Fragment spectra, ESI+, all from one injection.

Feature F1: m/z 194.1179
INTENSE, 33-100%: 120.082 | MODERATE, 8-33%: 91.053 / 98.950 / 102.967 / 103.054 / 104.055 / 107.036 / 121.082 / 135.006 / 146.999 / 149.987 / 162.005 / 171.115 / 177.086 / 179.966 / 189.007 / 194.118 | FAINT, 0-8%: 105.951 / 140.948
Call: Likely formula C11H15NO2 ([M+H]+, ion C11H16NO2+). Retention time: 3.1 min.
Peak assignments: 91.053: C7H7+; 103.054: C8H7+ loss of C3H9NO2; 120.082: C8H10N+ loss of C3H6O2; 194.118: precursor
Possible structures for C11H15NO2 [M+H]+ (probability): Ethyl L-phenylalanate, CCOC(=O)C(N)Cc1ccccc1 (30%); N-(1-methoxy-2-phenylethyl)acetamide, COC(Cc1ccccc1)NC(C)=O (6%); COCCc1ccc(NC(C)=O)cc1 (in silico) (3%); none of these (61%)

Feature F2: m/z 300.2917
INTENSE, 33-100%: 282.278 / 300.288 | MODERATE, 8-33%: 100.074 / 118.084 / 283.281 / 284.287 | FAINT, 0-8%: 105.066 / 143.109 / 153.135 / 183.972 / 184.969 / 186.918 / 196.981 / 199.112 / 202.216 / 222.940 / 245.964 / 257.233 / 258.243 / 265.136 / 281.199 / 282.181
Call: Likely formula C18H37NO2 ([M+H]+, ion C18H38NO2+). Retention time: 8.3 min.
Peak assignments: 100.074: C5H10NO+; 118.084: C5H12NO2+; 202.216: C12H28NO+ loss of C6H10O; 258.243: C15H32NO2+ loss of C3H6; 282.278: C18H36NO+ loss of H2O; 300.288: precursor

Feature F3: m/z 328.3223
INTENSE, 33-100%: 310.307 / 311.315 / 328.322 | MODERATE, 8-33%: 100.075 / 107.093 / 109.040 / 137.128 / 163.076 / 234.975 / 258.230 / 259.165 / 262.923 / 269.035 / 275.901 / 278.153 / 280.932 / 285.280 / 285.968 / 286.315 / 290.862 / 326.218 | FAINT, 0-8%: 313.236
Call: Ion formula C20H42NO2+; adduct and structure open. Retention time: 9.3 min.
Peak assignments: 100.075: C5H10NO+; 285.280: C18H37O2+ loss of C2H5N; 310.307: C20H40NO+ loss of H2O; 328.322: precursor
Possible structures for C20H41NO2 [M+H]+ (probability): N,N-Dimethylsphingosine, CCCCCCCCCCCCCC=CC(O)C(CO)N(C)C (7%); none of these (93%)

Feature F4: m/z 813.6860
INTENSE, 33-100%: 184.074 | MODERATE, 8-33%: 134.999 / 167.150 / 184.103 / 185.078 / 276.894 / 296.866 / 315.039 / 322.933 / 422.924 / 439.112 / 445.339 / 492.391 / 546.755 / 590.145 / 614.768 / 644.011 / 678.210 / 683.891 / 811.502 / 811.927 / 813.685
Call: Lipid: SM 42:2;O2 (C47H93N2O6P, [M+H]+). Only the total of carbons and double bonds is known. Retention time: 10.9 min.

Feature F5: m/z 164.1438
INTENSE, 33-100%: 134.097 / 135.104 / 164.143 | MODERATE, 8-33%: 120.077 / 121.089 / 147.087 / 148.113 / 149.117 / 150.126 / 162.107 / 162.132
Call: Likely formula C11H17N ([M+H]+, ion C11H18N+). Retention time: 11.0 min.
Peak assignments: 134.097: C9H12N+ loss of C2H6; 148.113: C10H14N+ loss of CH4; 150.126: C10H16N+ loss of CH2; 164.143: precursor

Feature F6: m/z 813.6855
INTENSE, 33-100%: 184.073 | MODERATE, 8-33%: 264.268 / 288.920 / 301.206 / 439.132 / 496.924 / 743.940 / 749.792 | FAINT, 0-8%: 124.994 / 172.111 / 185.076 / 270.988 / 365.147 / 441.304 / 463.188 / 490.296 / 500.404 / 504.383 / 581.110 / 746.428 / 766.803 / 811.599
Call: sphingomyelin; SM 42:2;O2; C47H93N2O6P; [M+H]+. Retention time: 11.4 min.
Peak assignments: 172.111: C12H14N+; 184.073: C5H15NO4P+; 264.268: C18H34N+; 504.383: C27H55NO5P+

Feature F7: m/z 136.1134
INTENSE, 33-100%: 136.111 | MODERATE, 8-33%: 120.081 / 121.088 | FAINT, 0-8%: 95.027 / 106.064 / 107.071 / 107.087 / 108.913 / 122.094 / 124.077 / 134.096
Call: Ion formula C9H14N+; adduct and structure open. Retention time: 11.9 min.
Peak assignments: 106.064: C7H8N+ loss of C2H6; 107.087: C8H11+ loss of CH3N; 120.081: C8H10N+ loss of CH4; 136.111: precursor

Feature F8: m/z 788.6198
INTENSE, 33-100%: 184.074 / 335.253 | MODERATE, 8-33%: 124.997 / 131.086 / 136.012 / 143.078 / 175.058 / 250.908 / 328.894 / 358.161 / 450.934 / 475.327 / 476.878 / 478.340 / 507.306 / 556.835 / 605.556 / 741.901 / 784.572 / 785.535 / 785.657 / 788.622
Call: PC 36:1, C44H86NO8P, [M+H]+; phosphatidylcholine by its class-specific fragments. Retention time: 12.2 min.
Peak assignments: 131.086: C10H11+; 175.058: C7H11O5+; 507.306: C25H48O8P+; 788.622: precursor

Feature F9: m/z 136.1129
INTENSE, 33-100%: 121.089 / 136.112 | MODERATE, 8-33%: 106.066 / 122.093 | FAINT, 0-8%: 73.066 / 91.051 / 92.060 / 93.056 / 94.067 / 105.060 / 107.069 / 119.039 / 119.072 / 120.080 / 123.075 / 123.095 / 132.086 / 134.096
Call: Ion formula C9H14N+; adduct and structure open. Class: Pyridines and derivatives. Retention time: 12.4 min.
Peak assignments: 94.067: C6H8N+ loss of C3H6; 106.066: C7H8N+ loss of C2H6; 120.080: C8H10N+ loss of CH4; 136.112: precursor

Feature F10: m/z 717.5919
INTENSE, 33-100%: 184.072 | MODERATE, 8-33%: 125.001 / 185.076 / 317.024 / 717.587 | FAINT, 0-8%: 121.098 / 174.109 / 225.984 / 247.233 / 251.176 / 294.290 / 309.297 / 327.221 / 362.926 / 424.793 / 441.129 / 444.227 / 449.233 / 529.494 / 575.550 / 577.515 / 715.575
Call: sphingomyelin; SM 35:1;O2; C40H81N2O6P; [M+H]+. Retention time: 12.5 min.
Peak assignments: 121.098: C4H13N2O2+; 125.001: C2H6O4P+; 184.072: C5H15NO4P+; 717.587: precursor

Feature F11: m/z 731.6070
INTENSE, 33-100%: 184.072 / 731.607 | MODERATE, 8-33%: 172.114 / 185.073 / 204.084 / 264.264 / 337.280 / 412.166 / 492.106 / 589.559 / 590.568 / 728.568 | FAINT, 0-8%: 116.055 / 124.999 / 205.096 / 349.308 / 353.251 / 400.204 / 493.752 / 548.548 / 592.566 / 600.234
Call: Lipid: SM 36:1;O2 (C41H83N2O6P, [M+H]+). Retention time: 12.6 min.
Peak assignments: 172.114: C12H14N+; 184.072: C5H15NO4P+; 337.280: C20H37N2O2+; 353.251: C24H33O2+; 590.568: C35H77NO3P+; 592.566: C38H74NO3+; 731.607: precursor

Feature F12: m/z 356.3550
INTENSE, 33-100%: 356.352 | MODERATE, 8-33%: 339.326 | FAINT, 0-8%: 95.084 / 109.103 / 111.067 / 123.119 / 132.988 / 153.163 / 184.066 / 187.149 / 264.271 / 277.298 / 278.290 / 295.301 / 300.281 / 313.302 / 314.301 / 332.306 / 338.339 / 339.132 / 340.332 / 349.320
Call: Likely formula C22H45NO2 ([M+H]+, ion C22H46NO2+). Retention time: 12.9 min.
Peak assignments: 95.084: C7H11+; 153.163: C11H21+; 295.301: C20H39O+ loss of C2H7NO; 314.301: C19H40NO2+ loss of C3H6; 338.339: C22H44NO+ loss of H2O; 339.326: C22H43O2+ loss of NH3; 356.352: precursor
Possible structures for C22H45NO2 [M+H]+ (probability): Arachidoyl Ethanolamide, CCCCCCCCCCCCCCCCCCCC(=O)NCCO (42%); none of these (58%)

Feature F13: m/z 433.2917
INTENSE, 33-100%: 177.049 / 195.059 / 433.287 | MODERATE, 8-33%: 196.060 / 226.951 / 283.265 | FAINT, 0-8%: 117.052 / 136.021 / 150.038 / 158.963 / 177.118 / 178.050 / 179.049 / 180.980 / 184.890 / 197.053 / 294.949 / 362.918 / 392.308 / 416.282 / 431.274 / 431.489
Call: Likely formula C25H40N2O2S ([M+H]+, ion C25H41N2O2S+). Class: Benzothiazoles. Retention time: 13.3 min.
Peak assignments: 136.021: C7H6NS+; 150.038: C8H8NS+; 177.049: C9H9N2S+; 179.049: C13H7O+; 195.059: C9H11N2OS+; 283.265: C18H35O2+; 433.287: precursor
Possible structures for C25H40N2O2S [M+H]+ (probability): CCCCCCCCCCCCCCCC(=O)OCCNc1nc2ccccc2s1 (in silico) (12%); none of these (88%)

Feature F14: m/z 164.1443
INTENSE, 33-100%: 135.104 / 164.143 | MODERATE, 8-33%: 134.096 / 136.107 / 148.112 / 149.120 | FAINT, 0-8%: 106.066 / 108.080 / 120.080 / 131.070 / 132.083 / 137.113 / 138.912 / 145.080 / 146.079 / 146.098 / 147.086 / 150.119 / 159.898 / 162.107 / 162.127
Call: Likely formula C11H17N ([M+H]+, ion C11H18N+). Class: Pyridines and derivatives. Retention time: 13.5 min.
Peak assignments: 106.066: C7H8N+ loss of C4H10; 108.080: C7H10N+ loss of C4H8; 120.080: C8H10N+ loss of C3H8; 134.096: C9H12N+ loss of C2H6; 148.112: C10H14N+ loss of CH4; 164.143: precursor

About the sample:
Source given for the study: mixed oral bacterial isolates
MS platform: maXis
This injection: material: biofilm extract
Project: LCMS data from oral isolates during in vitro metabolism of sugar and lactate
